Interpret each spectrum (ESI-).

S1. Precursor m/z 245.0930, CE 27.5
74.0247; 999 (C2H4NO2- glycinate)
245.0930; 966 (precursor)
203.0825; 903 (C11H11N2O2- (loss of C2H2O))
116.0505; 320 (C8H6N- (piece *c1c[nH]c2ccccc12))
116.0355; 319 (C4H6NO3- (piece *C(NC(C)=O)C(=O)O))
58.0297; 271 (C2H4NO-)
98.0247; 239 (C4H4NO2-)
70.0297; 158 (C3H4NO-)
201.1010; 79
142.0662; 71 (C10H8N-)
72.0454; 64 (C3H6NO-)
159.0929; 49 (C10H11N2- (loss of C3H2O3))
130.0662; 41 (C9H8N- (piece *Cc1c[nH]c2ccccc12))
72.0090; 38 (C2H2NO2-)
204.0851; 30
183.0926; 25 (C12H11N2- (loss of CH2O3))
209.1180; 25
186.0559; 24 (C11H8NO2- (piece *C(Cc1c[nH]c2ccccc12)C(=O)O))
59.0138; 20
Annotation: C13H14N2O3, seen as [M-H]-. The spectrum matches N-Acetyltryptophan, CC(=O)NC(Cc1c[nH]c2ccccc12)C(=O)O (MSI level 2).

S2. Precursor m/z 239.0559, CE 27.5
239.0559; 999 (precursor)
179.0349; 648 (C9H7O4- (loss of C2H4O2))
177.0556; 428 (C10H9O3- (loss of CH2O3))
149.0607; 377 (C9H9O2- (loss of C2H2O4))
59.0138; 336
107.0503; 287 (C7H7O-)
179.0557; 270
133.0660; 166 (C9H9O-)
87.0087; 119 (C3H3O3-)
195.0659; 77 (C10H11O4- (loss of CO2))
121.0293; 59 (C7H5O2-)
223.0271; 55
135.0446; 49 (C8H7O2-)
161.0450; 41
181.0141; 36
137.0244; 31
93.0343; 30
108.0215; 30
221.0452; 29 (C11H9O5- (loss of H2O))
71.0136; 28
106.0423; 28
151.0400; 27
Annotation: Tentative: Eucomic acid (C11H12O6, [M-H]-), O=C(O)CC(O)(Cc1ccc(O)cc1)C(=O)O, or a close isomer.

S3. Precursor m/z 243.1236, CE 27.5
243.1235; 999 (precursor)
225.1131; 789 (C12H17O4- (loss of H2O))
207.1025; 419 (C12H15O3- (loss of 2 H2O))
181.1235; 221 (C11H17O2- (loss of CH2O3))
199.1339; 187 (C11H19O3- (loss of CO2))
99.0088; 186 (C4H3O3- (piece *C(=O)CCC(=O)O))
137.0609; 120
163.1127; 74 (C11H15O- (loss of CH4O4))
97.0295; 61 (C5H5O2-)
125.0973; 61 (C8H13O-)
69.0705; 51
71.0502; 37 (C4H7O-)
59.0137; 32 (C2H3O2- acetate or sugar cross-ring ion)
226.1169; 25
155.1442; 23 (C10H19O- (loss of C2O4))
81.0345; 21
110.0373; 19
125.0245; 19
93.0344; 17
97.0659; 16 (C6H9O-)
Annotation: C12H20O5, seen as [M-H]-. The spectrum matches 4-Oxododecanedioic acid, C(=O)(CCCCCCCC(=O)O)CCC(=O)O (MSI level 2). Lipid shorthand: FA 12:2;O3.

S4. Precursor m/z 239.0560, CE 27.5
151.0764; 999 (C9H11O2- (loss of C2O4))
59.0138; 602 (C2H3O2-)
179.0560; 467
107.0866; 339 (C8H11-)
195.0658; 140 (C10H11O4- (loss of CO2))
223.0282; 104
87.0088; 101 (C3H3O3-)
161.0456; 92
239.0549; 65 (precursor)
71.0137; 35
99.0087; 35
109.0293; 30
117.0194; 25
85.0295; 24
89.0244; 22
152.0797; 22
178.9487; 21
101.0244; 20
Annotation: C11H11O6-; most likely C11H12O6 as [M-H]-. No structure assigned.

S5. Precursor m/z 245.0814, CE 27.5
245.0816; 999 (precursor)
203.0711; 331 (C12H11O3- (loss of C2H2O))
187.0399; 142 (C11H7O3- (loss of C3H6O))
188.0477; 127 (C11H8O3-•)
161.0607; 125 (C10H9O2- (loss of C4H4O2))
159.0451; 104 (C10H7O2- (loss of C4H6O2))
109.0294; 77 (C6H5O2-)
227.0711; 70 (C14H11O3- (loss of H2O))
175.0400; 69 (C10H7O3- (loss of C4H6O))
175.0761; 68 (C11H11O2- (loss of C3H2O2))
123.0452; 58 (C7H7O2-)
202.0634; 56 (C12H10O3-•)
81.0345; 52 (C5H5O-)
95.0502; 41 (C6H7O-)
173.0606; 33 (C11H9O2- (loss of C3H4O2))
160.0529; 31
121.0295; 30 (C7H5O2-)
212.0479; 30
146.0373; 28
162.0321; 28
185.0607; 27 (C12H9O2- (loss of C2H4O2))
199.0764; 26 (C13H11O2- (loss of CH2O2))
Annotation: Ion formula C14H13O4-; adduct and structure open.

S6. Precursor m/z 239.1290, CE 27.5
195.1391; 999 (C12H19O2- (loss of CO2))
154.0636; 355 (C8H10O3-•)
139.0401; 140 (C7H7O3-)
167.1442; 102 (C11H19O- (loss of C2O3))
239.1289; 96 (precursor)
101.0608; 94 (C5H9O2-)
109.0660; 65 (C7H9O-)
111.0816; 58 (C7H11O-)
179.1079; 46 (C11H15O2- (loss of C2H4O2))
196.1425; 37
182.0587; 35
138.0685; 32
Annotation: C13H19O4-; most likely C13H20O4 as [M-H]-. No structure assigned.
Possible structures for C13H20O4 [M-H]- (probability): CC(C)CC(=O)C1=C(O)C(CC(C)C)OC1=O, p=7% | CC(C)(C)C(=O)C1(O)OC(=O)C=C1C(C)(C)C (in silico), p=7% | other, p=86%

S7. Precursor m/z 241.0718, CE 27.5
211.0611; 999 (C10H11O5- (loss of CH2O))
178.0271; 891 (C9H6O4-•)
241.0717; 661 (precursor)
163.0037; 644
193.0506; 505 (C10H9O4- (loss of CH4O2))
181.0141; 369 (C8H5O5- (loss of C3H8O))
183.0660; 268 (C9H11O4- (loss of C2H2O2))
153.0921; 204 (C9H13O2- (loss of C2O4))
153.0195; 188 (C7H5O4- (loss of C4H8O2))
226.0479; 154 (C10H10O6-•)
196.0376; 139 (C9H8O5-•)
59.0137; 99 (C2H3O2-)
123.0088; 92
197.0816; 85 (C10H13O4- (loss of CO2))
153.0558; 59 (C8H9O3- (loss of C3H4O3))
139.0399; 53 (C7H7O3-)
150.0323; 53
135.0086; 44
211.0258; 35
138.0324; 33
212.0650; 33
179.0329; 32
Annotation: C11H13O6-; most likely C11H14O6 as [M-H]-. No structure assigned.
Possible structures for C11H14O6 [M-H]- (probability): 2,3-dihydroxy-1-(4-hydroxy-3,5-dimethoxyphenyl)propan-1-one, COc1cc(C(=O)C(O)CO)cc(OC)c1O, p=41% | other, p=59%

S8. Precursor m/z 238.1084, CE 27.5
238.1083; 999 (precursor)
84.0454; 576 (C4H6NO-)
109.0659; 84 (C7H9O-)
153.0558; 67 (C8H9O3- (loss of C4H7NO))
59.0137; 34 (C2H3O2-)
97.0660; 24 (C6H9O-)
69.0597; 23
179.0563; 22
123.0451; 13
125.0609; 13
Annotation: C12H16NO4-; most likely C12H17NO4 as [M-H]-. No structure assigned.
Possible structures for C12H17NO4 [M-H]- (probability): 7-[2-(hydroxymethyl)-5-oxopyrrolidin-1-yl]hept-5-ynoic acid, O=C(O)CCCC#CCN1C(=O)CCC1CO, p=10% | 1-[3-oxo-3-(4-oxooxan-3-yl)propyl]pyrrolidin-2-one, O=C1CCOCC1C(=O)CCN1CCCC1=O, p=4% | other, p=86%

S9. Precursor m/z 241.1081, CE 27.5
197.1182; 999 (C11H17O3- (loss of CO2))
83.0502; 966 (C5H7O-)
241.1081; 904 (precursor)
213.1612; 225
226.0634; 193
81.0345; 150 (C5H5O-)
195.1502; 124
179.1078; 75 (C11H15O2- (loss of CH2O3))
71.0504; 45 (C4H7O-)
223.0974; 41 (C12H15O4- (loss of H2O))
70.0041; 37
153.1283; 37
69.0345; 36
196.1338; 34
59.0138; 28
125.0972; 27
198.1214; 24
57.0343; 23
Annotation: C12H17O5-; most likely C12H18O5 as [M-H]-. No structure assigned.

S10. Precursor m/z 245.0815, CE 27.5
245.0817; 999 (precursor)
203.0712; 299 (C12H11O3- (loss of C2H2O))
187.0400; 132 (C11H7O3- (loss of C3H6O))
188.0478; 115 (C11H8O3-•)
161.0608; 101 (C10H9O2- (loss of C4H4O2))
159.0451; 87 (C10H7O2- (loss of C4H6O2))
109.0295; 71 (C6H5O2-)
175.0401; 67 (C10H7O3- (loss of C4H6O))
175.0762; 67 (C11H11O2- (loss of C3H2O2))
227.0713; 65 (C14H11O3- (loss of H2O))
123.0452; 55 (C7H7O2-)
81.0345; 53 (C5H5O-)
202.0635; 48 (C12H10O3-•)
95.0503; 39 (C6H7O-)
160.0530; 33 (C10H8O2-•)
173.0605; 30 (C11H9O2- (loss of C3H4O2))
121.0295; 29 (C7H5O2-)
146.0374; 29
199.0764; 26 (C13H11O2- (loss of CH2O2))
174.0322; 25
162.0323; 24
201.0556; 24 (C12H9O3- (loss of C2H4O))
Annotation: Ion formula C14H13O4-; adduct and structure open.

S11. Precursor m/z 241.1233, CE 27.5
241.1233; 999 (precursor)
150.0686; 233 (C9H10O2-•)
135.0451; 24 (C8H7O2-)
122.0371; 22
134.8950; 13
239.1073; 12
226.0631; 11
137.0607; 10 (C8H9O2-)
150.0335; 9
151.0402; 9
164.0487; 8
226.0979; 8
136.0527; 7
149.0609; 7
151.0714; 7
223.0956; 7
99.0792; 6
213.0906; 6
Annotation: C16H17O2-; most likely C16H18O2 as [M-H]-. No structure assigned.
Possible structures for C16H18O2 [M-H]- (probability): 2-phenylmethoxy-4-propylphenol, CCCc1ccc(O)c(OCc2ccccc2)c1, p=17% | CC1(C)C2CC(c3ccccc3)C1C(=CO)C2=O, p=4% | other, p=79%

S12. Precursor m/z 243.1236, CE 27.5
201.1132; 999 (C10H17O4- (loss of C2H2O))
183.1025; 636 (C10H15O3- (loss of C2H4O2))
59.0138; 577 (C2H3O2-)
243.1235; 101 (precursor)
72.9931; 95 (C2HO3-)
155.1077; 45 (C9H15O2- (loss of C3H4O3))
139.1126; 42 (C9H15O-)
107.0866; 32
109.1021; 31
202.1164; 27
Annotation: Ion formula C12H19O5-; adduct and structure open.

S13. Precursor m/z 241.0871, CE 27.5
241.0871; 999 (precursor)
213.0922; 475 (C14H13O2- (loss of CO))
173.0972; 272
223.0765; 213 (C15H11O2- (loss of H2O))
119.0502; 124 (C8H7O-)
95.0503; 118 (C6H7O-)
121.0295; 114 (C7H5O2-)
197.0969; 104 (C14H13O- (loss of CO2))
171.0812; 93 (C12H11O- (loss of C3H2O2))
135.0453; 64 (C8H7O2-)
199.0765; 64 (C13H11O2- (loss of C2H2O))
69.0391; 63
163.0394; 53 (C9H7O3- (loss of C6H6))
155.0874; 50 (C12H11- (loss of C3H2O3))
122.0375; 48 (C7H6O2-•)
115.0552; 47 (C9H7-)
143.0505; 47 (C10H7O- (loss of C5H6O2))
169.1025; 45 (C13H13- (loss of C2O3))
157.0659; 40 (C11H9O- (loss of C4H4O2))
129.0712; 38 (C10H9-)
179.0865; 37 (C14H11- (loss of CH2O3))
195.0818; 37 (C14H11O- (loss of CH2O2))
Annotation: Ion formula C15H13O3-; adduct and structure open.

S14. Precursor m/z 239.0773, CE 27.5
59.0138; 999 (C2H3O2-)
179.0561; 857 (C6H11O6- (loss of C2H4O2))
87.0088; 201 (C3H3O3-)
165.0403; 191 (C5H9O6- (loss of C3H6O2))
161.0453; 185 (C6H9O5- (loss of C2H6O3))
239.0782; 100 (precursor)
75.0087; 96 (C2H3O3-)
71.0139; 89 (C3H3O2-)
85.0296; 84 (C4H5O2-)
101.0244; 61 (C4H5O3-)
221.0664; 61 (C8H13O7- (loss of H2O))
99.0091; 48 (C4H3O3-)
104.0355; 46
89.0244; 44 (C3H5O3-)
117.0190; 32
125.0245; 30
129.0191; 25
131.0347; 23
Annotation: Ion formula C8H15O8-; adduct and structure open. Likely class: Organooxygen compounds.

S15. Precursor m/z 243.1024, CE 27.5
243.1024; 999 (precursor)
137.0608; 838 (C8H9O2-)
122.0374; 672 (C7H6O2-•)
106.0424; 132 (C7H6O-•)
108.0216; 32
93.0345; 30
85.0042; 29
137.0245; 25
138.0320; 18
161.0817; 17
Annotation: C15H15O3-; most likely C15H16O3 as [M-H]-. No structure assigned. Likely class: Stilbenes.
Possible structures for C15H16O3 [M-H]- (probability): Batatasin IV, COc1cc(O)cc(CCc2ccccc2O)c1, p=22% | other, p=78%

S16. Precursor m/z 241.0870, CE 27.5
241.0870; 999 (precursor)
122.0374; 240 (C7H6O2-•)
150.0323; 103 (C8H6O3-•)
213.0920; 102 (C14H13O2- (loss of CO))
239.0715; 102
91.0190; 77
121.0295; 48 (C7H5O2-)
169.0663; 30 (C12H9O- (loss of C3H4O2))
165.0191; 20
171.0816; 14 (C12H11O- (loss of C3H2O2))
137.0245; 13 (C7H5O3-)
195.0819; 11 (C14H11O- (loss of CH2O2))
63.0239; 9
93.0347; 8
148.0163; 7
226.0627; 6
123.0404; 5
165.1281; 5
197.1545; 5
Annotation: Ion formula C15H13O3-; adduct and structure open. Likely class: Stilbenes.

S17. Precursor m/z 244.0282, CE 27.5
244.0284; 999 (precursor)
156.0490; 866 (C7H10NOS- (loss of C2O4))
128.0177; 840 (C5H6NOS-)
122.0612; 337 (C7H8NO-)
200.0387; 319 (C8H10NO3S- (loss of CO2))
110.0612; 199 (C6H8NO-)
96.0457; 106 (C5H6NO-)
80.0506; 37 (C5H6N-)
113.0066; 32
112.9939; 25
157.0520; 19
Annotation: C9H10NO5S-; most likely C9H11NO5S as [M-H]-. No structure assigned.
Possible structures for C9H11NO5S [M-H]- (probability): O=C(O)C1CC(=O)N2C(C1)SCC2C(=O)O, p=7% | Cc1sc(=O)n(C(CC(=O)O)C(=O)O)c1C (in silico), p=6% | other, p=87%

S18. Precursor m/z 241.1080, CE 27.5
241.1080; 999 (precursor)
197.1181; 559 (C11H17O3- (loss of CO2))
59.0138; 331 (C2H3O2-)
199.0975; 323 (C10H15O4- (loss of C2H2O))
179.1075; 310 (C11H15O2- (loss of CH2O3))
83.0502; 303 (C5H7O-)
113.0608; 284 (C6H9O2-)
99.0452; 266 (C5H7O2-)
97.0659; 110 (C6H9O-)
129.0558; 110 (C6H9O3-)
95.0503; 95 (C6H7O-)
223.0979; 83 (C12H15O4- (loss of H2O))
181.0868; 81 (C10H13O3- (loss of C2H4O2))
107.0866; 74 (C8H11-)
81.0346; 62 (C5H5O-)
99.0815; 46 (C6H11O-)
169.0871; 44 (C9H13O3- (loss of C3H4O2))
143.0716; 43 (C7H11O3- (loss of C5H6O2))
111.0453; 42 (C6H7O2-)
125.0608; 38 (C7H9O2-)
135.1180; 33 (C10H15-)
161.0970; 30 (C11H13O- (loss of CH4O4))
Annotation: Ion formula C12H17O5-; adduct and structure open.

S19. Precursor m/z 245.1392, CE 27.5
203.1287; 999 (C10H19O4- (loss of C2H2O))
59.0138; 394 (C2H3O2-)
157.1234; 162 (C9H17O2- (loss of C3H4O3))
185.1182; 154 (C10H17O3- (loss of C2H4O2))
245.1392; 69 (precursor)
127.1130; 31
204.1319; 24
155.1079; 22
Annotation: Ion formula C12H21O5-; adduct and structure open.

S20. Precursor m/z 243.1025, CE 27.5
137.0608; 999 (C8H9O2-)
243.1024; 217 (precursor)
95.0502; 184 (C6H7O-)
Annotation: C15H15O3-; most likely C15H16O3 as [M-H]-. No structure assigned.
Possible structures for C15H16O3 [M-H]- (probability): Batatasin IV, COc1cc(O)cc(CCc2ccccc2O)c1, p=34% | 7-ethyldiorcinol, CCc1cc(O)cc(Oc2cc(C)cc(O)c2)c1, p=4% | other, p=62%

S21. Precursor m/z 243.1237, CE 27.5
243.1235; 999 (precursor)
225.1131; 472 (C12H17O4- (loss of H2O))
59.0138; 312 (C2H3O2-)
199.1339; 258 (C11H19O3- (loss of CO2))
183.1026; 232 (C10H15O3- (loss of C2H4O2))
181.1232; 203 (C11H17O2- (loss of CH2O3))
207.1026; 182 (C12H15O3- (loss of 2 H2O))
139.1128; 168 (C9H15O-)
99.0088; 56 (C4H3O3-)
201.1127; 49 (C10H17O4- (loss of C2H2O))
163.1129; 41 (C11H15O- (loss of CH4O4))
125.0971; 32 (C8H13O-)
97.0294; 23 (C5H5O2-)
127.1129; 22 (C8H15O-)
197.1177; 20 (C11H17O3- (loss of CH2O2))
57.0343; 19 (C3H5O-)
137.0611; 18
73.0294; 17
153.1283; 13
226.1166; 12
71.0502; 11
137.0242; 11
Annotation: Ion formula C12H19O5-; adduct and structure open.

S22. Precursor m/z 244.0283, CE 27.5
244.0282; 999 (precursor)
156.0489; 863 (C7H10NOS- (loss of C2O4))
128.0176; 775 (C5H6NOS-)
122.0612; 312 (C7H8NO-)
200.0385; 308 (C8H10NO3S- (loss of CO2))
110.0612; 175 (C6H8NO-)
96.0454; 90 (C5H6NO-)
80.0504; 43 (C5H6N-)
112.9940; 31
113.0067; 22
Annotation: C9H10NO5S-; most likely C9H11NO5S as [M-H]-. No structure assigned. Likely class: Carboxylic acids and derivatives.
Possible structures for C9H11NO5S [M-H]- (probability): O=C(O)C1CC(=O)N2C(C1)SCC2C(=O)O, p=7% | Cc1sc(=O)n(C(CC(=O)O)C(=O)O)c1C (in silico), p=6% | other, p=87%

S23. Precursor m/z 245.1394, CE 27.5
203.1287; 999 (C10H19O4- (loss of C2H2O))
59.0138; 420 (C2H3O2-)
157.1233; 183 (C9H17O2- (loss of C3H4O3))
185.1183; 144 (C10H17O3- (loss of C2H4O2))
245.1397; 60 (precursor)
127.1130; 43 (C8H15O-)
204.1324; 25
Annotation: Ion formula C12H21O5-; adduct and structure open.

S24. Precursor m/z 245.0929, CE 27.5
74.0247; 999 (C2H4NO2- glycinate)
245.0930; 995 (precursor)
203.0825; 833 (C11H11N2O2- (loss of C2H2O))
116.0354; 330 (C4H6NO3- (piece *C(NC(C)=O)C(=O)O))
116.0506; 327 (C8H6N- (piece *c1c[nH]c2ccccc12))
98.0247; 249 (C4H4NO2-)
58.0298; 244 (C2H4NO-)
70.0297; 161 (C3H4NO-)
142.0662; 86 (C10H8N-)
159.0926; 77 (C10H11N2- (loss of C3H2O3))
201.1015; 77
72.0455; 54 (C3H6NO-)
72.0091; 34 (C2H2NO2-)
130.0664; 33 (C9H8N- (piece *Cc1c[nH]c2ccccc12))
80.9652; 23
186.0556; 21 (C11H8NO2- (piece *C(Cc1c[nH]c2ccccc12)C(=O)O))
204.0859; 20
Annotation: Putatively N-Acetyltryptophan (C13H14N2O3, [M-H]-): CC(=O)NC(Cc1c[nH]c2ccccc12)C(=O)O.

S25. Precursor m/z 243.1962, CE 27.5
243.1964; 999 (precursor)
197.1910; 688 (C13H25O- (loss of CH2O2))
195.1755; 43 (C13H23O- (loss of CH4O2))
198.1942; 18
225.1852; 16
Annotation: Ion formula C14H27O3-; adduct and structure open.

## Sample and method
Organism listed for the study: Stemona japonica
Mass spectrometer: Q Exactive
Study: Reference metabolome of Stemona japonica, several tissues, redundant spectra removed
